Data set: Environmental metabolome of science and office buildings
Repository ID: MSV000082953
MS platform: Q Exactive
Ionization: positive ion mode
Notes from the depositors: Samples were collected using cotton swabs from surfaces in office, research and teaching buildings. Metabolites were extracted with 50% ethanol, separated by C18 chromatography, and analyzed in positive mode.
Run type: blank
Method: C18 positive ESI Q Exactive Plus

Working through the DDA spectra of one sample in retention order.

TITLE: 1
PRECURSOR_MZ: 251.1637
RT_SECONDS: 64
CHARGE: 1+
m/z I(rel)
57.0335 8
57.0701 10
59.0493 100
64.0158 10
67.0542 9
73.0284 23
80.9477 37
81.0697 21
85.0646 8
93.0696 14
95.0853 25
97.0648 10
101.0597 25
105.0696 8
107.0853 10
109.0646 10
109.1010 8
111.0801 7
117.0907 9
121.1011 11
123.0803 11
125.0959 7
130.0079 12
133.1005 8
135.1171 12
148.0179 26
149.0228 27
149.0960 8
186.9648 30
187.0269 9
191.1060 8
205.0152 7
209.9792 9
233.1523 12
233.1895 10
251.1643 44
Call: The ion is C15H23O3+. (p = 1.00).
Peak assignments: m/z 57.0335 C3H5O+ | m/z 57.0701 C4H9+ | m/z 59.0493 C3H7O+ | m/z 67.0542 C5H7+ | m/z 73.0284 C3H5O2+ | m/z 81.0697 C6H9+ | m/z 85.0646 C5H9O+ | m/z 93.0696 C7H9+ | m/z 95.0853 C7H11+ | m/z 97.0648 C6H9O+ | m/z 101.0597 C5H9O2+ | m/z 105.0696 C8H9+ | m/z 107.0853 C8H11+ | m/z 109.0646 C7H9O+ | m/z 109.1010 C8H13+ | m/z 111.0801 C7H11O+ | m/z 117.0907 C6H13O2+ | m/z 121.1011 C9H13+ | m/z 123.0803 C8H11O+ | m/z 125.0959 C8H13O+ | m/z 133.1005 C10H13+ | m/z 135.1171 C10H15+ | m/z 149.0960 C10H13O+ | m/z 191.1060 C12H15O2+ loss of C3H8O | m/z 233.1523 C15H21O2+ loss of H2O | m/z 251.1643 C15H23O3+ (precursor)

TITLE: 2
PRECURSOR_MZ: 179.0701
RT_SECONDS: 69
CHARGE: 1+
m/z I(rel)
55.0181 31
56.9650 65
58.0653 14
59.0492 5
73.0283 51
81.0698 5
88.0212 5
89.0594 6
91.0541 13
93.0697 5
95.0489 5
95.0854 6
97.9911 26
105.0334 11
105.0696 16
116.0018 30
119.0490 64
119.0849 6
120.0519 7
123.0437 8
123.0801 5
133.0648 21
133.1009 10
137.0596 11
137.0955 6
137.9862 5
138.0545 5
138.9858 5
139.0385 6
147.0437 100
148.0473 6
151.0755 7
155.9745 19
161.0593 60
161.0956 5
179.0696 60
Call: Ion C10H11O3+, likely [M+H]+ of C10H10O3; structure open. (p = 0.96).
Structure candidates for C10H10O3 [M+H]+, most likely first: Coniferyl aldehyde, COc1cc(C=CC=O)ccc1O (0.16) | 3-(3-hydroxy-4-methoxyphenyl)prop-2-enal, COc1ccc(C=CC=O)cc1O (0.05) | Methyl 4-hydroxycinnamate, COC(=O)C=Cc1ccc(O)cc1 (0.05) | something else (0.74)
Peak assignments: m/z 55.0181 C3H3O+ | m/z 59.0492 C3H7O+ | m/z 73.0283 C3H5O2+ | m/z 81.0698 C6H9+ loss of C4H2O3 | m/z 91.0541 C7H7+ loss of C3H4O3 | m/z 93.0697 C7H9+ loss of C3H2O3 | m/z 95.0489 C6H7O+ loss of C4H4O2 | m/z 95.0854 C7H11+ loss of C3O3 | m/z 105.0334 C7H5O+ loss of C3H6O2 | m/z 105.0696 C8H9+ loss of C2H2O3 | m/z 119.0490 C8H7O+ loss of C2H4O2 | m/z 123.0437 C7H7O2+ loss of C3H4O | m/z 123.0801 C8H11O+ loss of C2O2 | m/z 133.0648 C9H9O+ loss of CH2O2 | m/z 137.0596 C8H9O2+ loss of C2H2O | m/z 139.0385 C7H7O3+ loss of C3H4 | m/z 147.0437 C9H7O2+ loss of CH4O | m/z 151.0755 C9H11O2+ loss of CO | m/z 161.0593 C10H9O2+ loss of H2O | m/z 179.0696 C10H11O3+ (precursor)

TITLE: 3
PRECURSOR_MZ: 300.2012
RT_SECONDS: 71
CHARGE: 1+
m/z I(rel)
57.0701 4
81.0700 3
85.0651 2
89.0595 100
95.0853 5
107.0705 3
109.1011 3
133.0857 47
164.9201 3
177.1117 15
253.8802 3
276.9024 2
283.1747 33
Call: C12H26O7, seen as [M+NH4]+; assigned to Hexaethylene glycol, OCCOCCOCCOCCOCCOCCO. Likely class: Organooxygen compounds. (p = 0.93).
Structure candidates for C12H26O7 [M+NH4]+, most likely first: Hexaethylene glycol, OCCOCCOCCOCCOCCOCCO (0.93) | something else (0.07)
Peak assignments: m/z 89.0595 C4H9O2+ (*CCOCCO) | m/z 95.0853 C7H11+ | m/z 133.0857 C6H13O3+ (*CCOCCOCCO) | m/z 283.1747 C12H27O7+ loss of NH3

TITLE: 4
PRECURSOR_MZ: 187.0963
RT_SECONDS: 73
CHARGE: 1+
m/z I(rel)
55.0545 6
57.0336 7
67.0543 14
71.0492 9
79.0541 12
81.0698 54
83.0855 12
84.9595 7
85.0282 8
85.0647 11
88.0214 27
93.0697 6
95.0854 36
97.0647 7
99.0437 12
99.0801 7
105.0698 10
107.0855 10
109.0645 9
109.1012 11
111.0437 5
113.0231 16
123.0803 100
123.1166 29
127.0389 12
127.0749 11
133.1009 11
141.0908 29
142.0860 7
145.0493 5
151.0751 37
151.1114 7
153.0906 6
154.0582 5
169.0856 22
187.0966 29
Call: The ion is C9H15O4+. (p = 1.00).
Peak assignments: m/z 55.0545 C4H7+ | m/z 57.0336 C3H5O+ | m/z 67.0543 C5H7+ | m/z 71.0492 C4H7O+ | m/z 79.0541 C6H7+ | m/z 81.0698 C6H9+ | m/z 83.0855 C6H11+ | m/z 85.0282 C4H5O2+ | m/z 85.0647 C5H9O+ | m/z 93.0697 C7H9+ loss of C2H6O4 | m/z 95.0854 C7H11+ loss of C2H4O4 | m/z 97.0647 C6H9O+ loss of C3H6O3 | m/z 99.0437 C5H7O2+ loss of C4H8O2 | m/z 99.0801 C6H11O+ loss of C3H4O3 | m/z 105.0698 C8H9+ loss of CH6O4 | m/z 107.0855 C8H11+ loss of CH4O4 | m/z 109.0645 C7H9O+ loss of C2H6O3 | m/z 109.1012 C8H13+ loss of CH2O4 | m/z 111.0437 C6H7O2+ loss of C3H8O2 | m/z 113.0231 C5H5O3+ loss of C4H10O | m/z 123.0803 C8H11O+ loss of CH2O2 + H2O | m/z 127.0389 C6H7O3+ loss of C3H8O | m/z 127.0749 C7H11O2+ loss of C2H4O2 | m/z 141.0908 C8H13O2+ loss of CH2O2 | m/z 145.0493 C6H9O4+ loss of C3H6 | m/z 151.0751 C9H11O2+ loss of 2 H2O | m/z 169.0856 C9H13O3+ loss of H2O | m/z 187.0966 C9H15O4+ (precursor)

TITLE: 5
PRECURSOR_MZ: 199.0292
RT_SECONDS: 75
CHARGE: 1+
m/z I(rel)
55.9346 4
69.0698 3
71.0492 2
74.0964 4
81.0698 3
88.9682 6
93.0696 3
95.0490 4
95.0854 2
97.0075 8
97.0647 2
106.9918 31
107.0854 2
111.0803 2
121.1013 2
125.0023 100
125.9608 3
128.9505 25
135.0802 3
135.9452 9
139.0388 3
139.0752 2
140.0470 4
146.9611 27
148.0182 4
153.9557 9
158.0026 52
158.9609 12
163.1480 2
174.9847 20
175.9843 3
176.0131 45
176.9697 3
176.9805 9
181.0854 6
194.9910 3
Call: No annotation.

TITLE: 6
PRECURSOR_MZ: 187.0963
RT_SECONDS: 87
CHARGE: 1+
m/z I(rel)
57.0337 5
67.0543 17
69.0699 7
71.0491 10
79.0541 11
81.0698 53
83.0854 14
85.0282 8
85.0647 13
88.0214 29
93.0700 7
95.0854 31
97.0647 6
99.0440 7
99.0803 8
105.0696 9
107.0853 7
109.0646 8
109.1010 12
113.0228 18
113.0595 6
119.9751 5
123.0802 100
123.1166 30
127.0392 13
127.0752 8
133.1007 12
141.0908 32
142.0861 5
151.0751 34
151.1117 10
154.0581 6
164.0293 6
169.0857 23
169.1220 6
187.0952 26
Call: The ion is C9H15O4+. (p = 1.00).
Peak assignments: m/z 57.0337 C3H5O+ | m/z 67.0543 C5H7+ | m/z 69.0699 C5H9+ | m/z 71.0491 C4H7O+ | m/z 79.0541 C6H7+ | m/z 81.0698 C6H9+ | m/z 83.0854 C6H11+ | m/z 85.0282 C4H5O2+ | m/z 85.0647 C5H9O+ | m/z 93.0700 C7H9+ loss of C2H6O4 | m/z 95.0854 C7H11+ loss of C2H4O4 | m/z 97.0647 C6H9O+ loss of C3H6O3 | m/z 99.0440 C5H7O2+ loss of C4H8O2 | m/z 99.0803 C6H11O+ loss of C3H4O3 | m/z 105.0696 C8H9+ loss of CH6O4 | m/z 107.0853 C8H11+ loss of CH4O4 | m/z 109.0646 C7H9O+ loss of C2H6O3 | m/z 109.1010 C8H13+ loss of CH2O4 | m/z 113.0228 C5H5O3+ loss of C4H10O | m/z 113.0595 C6H9O2+ loss of C3H6O2 | m/z 123.0802 C8H11O+ loss of CH2O2 + H2O | m/z 127.0392 C6H7O3+ loss of C3H8O | m/z 127.0752 C7H11O2+ loss of C2H4O2 | m/z 141.0908 C8H13O2+ loss of CH2O2 | m/z 151.0751 C9H11O2+ loss of 2 H2O | m/z 169.0857 C9H13O3+ loss of H2O | m/z 187.0952 C9H15O4+ (precursor)

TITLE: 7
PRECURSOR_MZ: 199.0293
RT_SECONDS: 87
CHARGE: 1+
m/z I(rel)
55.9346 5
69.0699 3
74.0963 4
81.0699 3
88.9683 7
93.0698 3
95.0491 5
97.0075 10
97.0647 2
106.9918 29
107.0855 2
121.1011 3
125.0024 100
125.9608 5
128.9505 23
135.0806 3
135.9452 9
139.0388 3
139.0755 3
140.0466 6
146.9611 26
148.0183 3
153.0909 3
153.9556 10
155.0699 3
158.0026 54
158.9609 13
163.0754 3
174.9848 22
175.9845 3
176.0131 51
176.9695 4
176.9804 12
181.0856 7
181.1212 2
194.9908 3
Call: Unknown.

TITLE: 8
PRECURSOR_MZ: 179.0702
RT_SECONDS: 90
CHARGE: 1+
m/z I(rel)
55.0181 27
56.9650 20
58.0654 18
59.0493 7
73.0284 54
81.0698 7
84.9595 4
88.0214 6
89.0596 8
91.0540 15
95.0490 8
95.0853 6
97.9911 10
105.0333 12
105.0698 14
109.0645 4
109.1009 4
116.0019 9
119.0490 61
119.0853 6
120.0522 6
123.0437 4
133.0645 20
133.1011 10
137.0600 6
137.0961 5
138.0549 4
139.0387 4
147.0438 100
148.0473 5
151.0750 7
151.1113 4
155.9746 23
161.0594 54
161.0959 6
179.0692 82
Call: Ion C10H11O3+, likely [M+H]+ of C10H10O3; structure open. (p = 0.95).
Peak assignments: m/z 55.0181 C3H3O+ | m/z 59.0493 C3H7O+ | m/z 73.0284 C3H5O2+ | m/z 81.0698 C6H9+ loss of C4H2O3 | m/z 91.0540 C7H7+ loss of C3H4O3 | m/z 95.0490 C6H7O+ loss of C4H4O2 | m/z 95.0853 C7H11+ loss of C3O3 | m/z 105.0333 C7H5O+ loss of C3H6O2 | m/z 105.0698 C8H9+ loss of C2H2O3 | m/z 119.0490 C8H7O+ loss of C2H4O2 | m/z 123.0437 C7H7O2+ loss of C3H4O | m/z 133.0645 C9H9O+ loss of CH2O2 | m/z 137.0600 C8H9O2+ loss of C2H2O | m/z 139.0387 C7H7O3+ loss of C3H4 | m/z 147.0438 C9H7O2+ loss of CH4O | m/z 151.0750 C9H11O2+ loss of CO | m/z 161.0594 C10H9O2+ loss of H2O | m/z 179.0692 C10H11O3+ (precursor)

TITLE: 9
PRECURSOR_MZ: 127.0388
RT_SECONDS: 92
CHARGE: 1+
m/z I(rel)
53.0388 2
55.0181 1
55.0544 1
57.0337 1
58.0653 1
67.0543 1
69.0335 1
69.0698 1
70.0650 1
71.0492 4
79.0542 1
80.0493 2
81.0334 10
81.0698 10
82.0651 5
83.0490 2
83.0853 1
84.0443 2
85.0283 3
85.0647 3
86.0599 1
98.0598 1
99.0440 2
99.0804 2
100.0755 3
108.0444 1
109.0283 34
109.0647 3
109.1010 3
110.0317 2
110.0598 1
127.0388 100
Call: The ion is C6H7O3+. (p = 1.00).
Peak assignments: m/z 53.0388 C4H5+ loss of C2H2O3 | m/z 55.0181 C3H3O+ loss of C3H4O2 | m/z 55.0544 C4H7+ loss of C2O3 | m/z 57.0337 C3H5O+ loss of C3H2O2 | m/z 71.0492 C4H7O+ loss of C2O2 | m/z 81.0334 C5H5O+ loss of CH2O2 | m/z 83.0490 C5H7O+ loss of CO2 | m/z 85.0283 C4H5O2+ loss of C2H2O | m/z 99.0440 C5H7O2+ loss of CO | m/z 109.0283 C6H5O2+ loss of H2O | m/z 127.0388 C6H7O3+ (precursor)

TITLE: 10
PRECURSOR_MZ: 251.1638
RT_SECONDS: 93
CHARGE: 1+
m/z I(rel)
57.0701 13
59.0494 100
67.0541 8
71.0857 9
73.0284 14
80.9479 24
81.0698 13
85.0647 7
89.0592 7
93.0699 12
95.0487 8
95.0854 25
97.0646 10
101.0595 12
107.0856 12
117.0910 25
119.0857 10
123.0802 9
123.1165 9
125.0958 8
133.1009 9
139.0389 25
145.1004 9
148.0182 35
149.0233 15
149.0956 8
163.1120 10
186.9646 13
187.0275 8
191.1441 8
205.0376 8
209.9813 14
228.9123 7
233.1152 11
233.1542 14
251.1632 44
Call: Ion C15H23O3+, likely [M+H]+ of C15H22O3; structure open. (p = 0.95).
Peak assignments: m/z 57.0701 C4H9+ | m/z 59.0494 C3H7O+ | m/z 67.0541 C5H7+ | m/z 71.0857 C5H11+ | m/z 73.0284 C3H5O2+ | m/z 81.0698 C6H9+ | m/z 85.0647 C5H9O+ | m/z 93.0699 C7H9+ | m/z 95.0487 C6H7O+ | m/z 95.0854 C7H11+ | m/z 97.0646 C6H9O+ | m/z 101.0595 C5H9O2+ | m/z 107.0856 C8H11+ | m/z 117.0910 C6H13O2+ | m/z 119.0857 C9H11+ | m/z 123.0802 C8H11O+ | m/z 123.1165 C9H15+ | m/z 125.0958 C8H13O+ | m/z 133.1009 C10H13+ | m/z 139.0389 C7H7O3+ | m/z 145.1004 C11H13+ | m/z 149.0956 C10H13O+ | m/z 163.1120 C11H15O+ loss of C4H8O2 | m/z 233.1542 C15H21O2+ loss of H2O | m/z 251.1632 C15H23O3+ (precursor)

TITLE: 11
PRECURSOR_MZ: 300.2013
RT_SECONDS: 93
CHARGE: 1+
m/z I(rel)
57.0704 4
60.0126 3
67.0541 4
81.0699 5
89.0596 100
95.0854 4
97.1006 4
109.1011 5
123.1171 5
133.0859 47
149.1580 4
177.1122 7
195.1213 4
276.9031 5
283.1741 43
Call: C12H26O7, seen as [M+NH4]+; assigned to Hexaethylene glycol, OCCOCCOCCOCCOCCOCCO. Likely class: Organooxygen compounds. (p = 0.92).
Structure candidates for C12H26O7 [M+NH4]+, most likely first: Hexaethylene glycol, OCCOCCOCCOCCOCCOCCO (0.92) | something else (0.08)
Peak assignments: m/z 67.0541 C5H7+ | m/z 81.0699 C6H9+ | m/z 89.0596 C4H9O2+ (*CCOCCO) | m/z 109.1011 C8H13+ | m/z 123.1171 C9H15+ | m/z 133.0859 C6H13O3+ (*CCOCCOCCO) | m/z 283.1741 C12H27O7+ loss of NH3

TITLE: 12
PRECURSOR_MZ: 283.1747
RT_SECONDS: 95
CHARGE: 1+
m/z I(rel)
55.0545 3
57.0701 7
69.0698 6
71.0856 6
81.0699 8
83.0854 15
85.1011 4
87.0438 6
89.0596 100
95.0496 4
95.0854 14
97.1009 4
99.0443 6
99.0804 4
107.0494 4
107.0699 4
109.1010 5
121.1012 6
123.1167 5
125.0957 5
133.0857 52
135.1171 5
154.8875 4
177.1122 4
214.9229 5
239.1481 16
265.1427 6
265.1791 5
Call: The ion is C12H27O7+. Likely class: Organooxygen compounds. (p = 1.00).
Peak assignments: m/z 57.0701 C4H9+ | m/z 69.0698 C5H9+ | m/z 71.0856 C5H11+ | m/z 81.0699 C6H9+ | m/z 83.0854 C6H11+ | m/z 85.1011 C6H13+ | m/z 87.0438 C4H7O2+ | m/z 89.0596 C4H9O2+ | m/z 95.0496 C6H7O+ | m/z 95.0854 C7H11+ | m/z 99.0443 C5H7O2+ | m/z 107.0699 C4H11O3+ | m/z 109.1010 C8H13+ | m/z 121.1012 C9H13+ | m/z 123.1167 C9H15+ | m/z 125.0957 C8H13O+ | m/z 133.0857 C6H13O3+ | m/z 135.1171 C10H15+ | m/z 239.1481 C10H23O6+ loss of C2H4O

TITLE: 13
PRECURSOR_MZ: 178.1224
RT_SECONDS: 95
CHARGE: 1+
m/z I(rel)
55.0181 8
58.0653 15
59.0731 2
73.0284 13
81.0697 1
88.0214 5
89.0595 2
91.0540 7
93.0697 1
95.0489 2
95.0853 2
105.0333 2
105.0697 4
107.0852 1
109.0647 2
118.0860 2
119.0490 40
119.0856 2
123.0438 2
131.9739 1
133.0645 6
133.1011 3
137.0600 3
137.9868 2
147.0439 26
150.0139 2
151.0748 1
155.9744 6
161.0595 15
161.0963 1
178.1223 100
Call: The ion is C11H16NO+. (p = 0.94).
Structure candidates for C11H16NO [M]+, most likely first: trimethyl(phenacyl)azanium, C[N+](C)(C)CC(=O)c1ccccc1 (0.33) | something else (0.67)
Peak assignments: m/z 55.0181 C3H3O+ | m/z 58.0653 C3H8N+ | m/z 91.0540 C7H7+ loss of C4H9NO | m/z 95.0489 C6H7O+ loss of C5H9N | m/z 95.0853 C7H11+ loss of C4H5NO | m/z 105.0333 C7H5O+ loss of C4H11N | m/z 105.0697 C8H9+ loss of C3H7NO | m/z 109.0647 C7H9O+ loss of C4H7N | m/z 119.0490 C8H7O+ loss of C3H9N | m/z 119.0856 C9H11+ loss of C2H5NO | m/z 133.0645 C9H9O+ loss of C2H7N | m/z 133.1011 C10H13+ loss of CH3NO | m/z 178.1223 C11H16NO+ (precursor)

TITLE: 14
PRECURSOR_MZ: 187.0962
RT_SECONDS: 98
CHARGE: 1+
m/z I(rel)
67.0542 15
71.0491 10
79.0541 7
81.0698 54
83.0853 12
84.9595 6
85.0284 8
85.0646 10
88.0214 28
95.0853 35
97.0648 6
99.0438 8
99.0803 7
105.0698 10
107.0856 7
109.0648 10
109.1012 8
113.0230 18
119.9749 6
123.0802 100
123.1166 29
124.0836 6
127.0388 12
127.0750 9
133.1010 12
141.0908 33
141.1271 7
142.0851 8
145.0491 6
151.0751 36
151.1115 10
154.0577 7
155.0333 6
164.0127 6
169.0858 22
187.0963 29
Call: The ion is C9H15O4+. (p = 1.00).
Peak assignments: m/z 67.0542 C5H7+ | m/z 71.0491 C4H7O+ | m/z 79.0541 C6H7+ | m/z 81.0698 C6H9+ | m/z 83.0853 C6H11+ | m/z 85.0284 C4H5O2+ | m/z 85.0646 C5H9O+ | m/z 95.0853 C7H11+ loss of C2H4O4 | m/z 97.0648 C6H9O+ loss of C3H6O3 | m/z 99.0438 C5H7O2+ loss of C4H8O2 | m/z 99.0803 C6H11O+ loss of C3H4O3 | m/z 105.0698 C8H9+ loss of CH6O4 | m/z 107.0856 C8H11+ loss of CH4O4 | m/z 109.0648 C7H9O+ loss of C2H6O3 | m/z 109.1012 C8H13+ loss of CH2O4 | m/z 113.0230 C5H5O3+ loss of C4H10O | m/z 123.0802 C8H11O+ loss of CH2O2 + H2O | m/z 127.0388 C6H7O3+ loss of C3H8O | m/z 127.0750 C7H11O2+ loss of C2H4O2 | m/z 141.0908 C8H13O2+ loss of CH2O2 | m/z 145.0491 C6H9O4+ loss of C3H6 | m/z 151.0751 C9H11O2+ loss of 2 H2O | m/z 169.0858 C9H13O3+ loss of H2O | m/z 187.0963 C9H15O4+ (precursor)

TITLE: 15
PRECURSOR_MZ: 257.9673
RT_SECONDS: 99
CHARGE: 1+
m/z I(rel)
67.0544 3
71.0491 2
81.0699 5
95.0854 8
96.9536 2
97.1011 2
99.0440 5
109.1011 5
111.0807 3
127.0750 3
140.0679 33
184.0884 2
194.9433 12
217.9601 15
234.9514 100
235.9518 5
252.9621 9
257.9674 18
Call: No confident match or formula.

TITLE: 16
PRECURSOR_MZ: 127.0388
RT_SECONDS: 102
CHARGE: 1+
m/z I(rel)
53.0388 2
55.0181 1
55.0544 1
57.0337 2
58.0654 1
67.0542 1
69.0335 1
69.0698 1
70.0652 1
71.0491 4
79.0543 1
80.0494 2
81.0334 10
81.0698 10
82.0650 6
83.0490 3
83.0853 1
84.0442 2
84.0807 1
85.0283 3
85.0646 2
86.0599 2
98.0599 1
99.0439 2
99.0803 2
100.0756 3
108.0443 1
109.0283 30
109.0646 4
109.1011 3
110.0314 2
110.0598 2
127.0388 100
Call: The ion is C6H7O3+. (p = 1.00).
Peak assignments: m/z 53.0388 C4H5+ loss of C2H2O3 | m/z 57.0337 C3H5O+ loss of C3H2O2 | m/z 69.0335 C4H5O+ loss of C2H2O2 | m/z 71.0491 C4H7O+ loss of C2O2 | m/z 81.0334 C5H5O+ loss of CH2O2 | m/z 83.0490 C5H7O+ loss of CO2 | m/z 85.0283 C4H5O2+ loss of C2H2O | m/z 99.0439 C5H7O2+ loss of CO | m/z 109.0283 C6H5O2+ loss of H2O | m/z 127.0388 C6H7O3+ (precursor)

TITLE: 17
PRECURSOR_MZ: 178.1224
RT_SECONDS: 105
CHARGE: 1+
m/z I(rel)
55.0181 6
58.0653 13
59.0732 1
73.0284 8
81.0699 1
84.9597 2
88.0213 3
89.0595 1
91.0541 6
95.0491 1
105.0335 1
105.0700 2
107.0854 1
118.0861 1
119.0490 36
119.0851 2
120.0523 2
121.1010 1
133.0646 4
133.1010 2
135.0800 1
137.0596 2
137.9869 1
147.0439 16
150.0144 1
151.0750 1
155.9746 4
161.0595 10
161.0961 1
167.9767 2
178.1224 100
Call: The ion is C11H16NO+. (p = 0.94).
Structure candidates for C11H16NO [M]+, most likely first: trimethyl(phenacyl)azanium, C[N+](C)(C)CC(=O)c1ccccc1 (0.33) | something else (0.67)
Peak assignments: m/z 55.0181 C3H3O+ | m/z 58.0653 C3H8N+ | m/z 91.0541 C7H7+ loss of C4H9NO | m/z 105.0700 C8H9+ loss of C3H7NO | m/z 119.0490 C8H7O+ loss of C3H9N | m/z 119.0851 C9H11+ loss of C2H5NO | m/z 133.0646 C9H9O+ loss of C2H7N | m/z 133.1010 C10H13+ loss of CH3NO | m/z 178.1224 C11H16NO+ (precursor)

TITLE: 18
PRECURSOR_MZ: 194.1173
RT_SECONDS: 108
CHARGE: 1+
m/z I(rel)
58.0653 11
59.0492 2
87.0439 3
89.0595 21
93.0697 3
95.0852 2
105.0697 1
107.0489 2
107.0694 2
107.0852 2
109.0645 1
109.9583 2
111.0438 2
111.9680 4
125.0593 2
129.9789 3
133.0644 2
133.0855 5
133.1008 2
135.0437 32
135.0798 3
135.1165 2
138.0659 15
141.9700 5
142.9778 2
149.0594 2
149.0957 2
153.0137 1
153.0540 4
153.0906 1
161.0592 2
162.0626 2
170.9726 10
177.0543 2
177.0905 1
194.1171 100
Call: The ion is C11H16NO2+. (p = 1.00).
Structure candidates for C11H16NO2 [M]+, most likely first: (4-carboxyphenyl)methyl-trimethylazanium, C[N+](C)(C)Cc1ccc(C(=O)O)cc1 (0.15) | something else (0.85)
Peak assignments: m/z 58.0653 C3H8N+ | m/z 59.0492 C3H7O+ | m/z 87.0439 C4H7O2+ | m/z 93.0697 C7H9+ | m/z 95.0852 C7H11+ loss of C4H5NO2 | m/z 105.0697 C8H9+ loss of C3H7NO2 | m/z 107.0489 C7H7O+ loss of C4H9NO | m/z 107.0852 C8H11+ loss of C3H5NO2 | m/z 109.0645 C7H9O+ loss of C4H7NO | m/z 111.0438 C6H7O2+ loss of C5H9N | m/z 125.0593 C7H9O2+ loss of C4H7N | m/z 133.0644 C9H9O+ loss of C2H7NO | m/z 133.1008 C10H13+ loss of CH3NO2 | m/z 135.0437 C8H7O2+ loss of C3H9N | m/z 135.0798 C9H11O+ loss of C2H5NO | m/z 135.1165 C10H15+ loss of CHNO2 | m/z 149.0594 C9H9O2+ loss of C2H7N | m/z 149.0957 C10H13O+ loss of CH3NO | m/z 153.0906 C9H13O2+ loss of C2H3N | m/z 177.0905 C11H13O2+ loss of NH3 | m/z 194.1171 C11H16NO2+ (precursor)
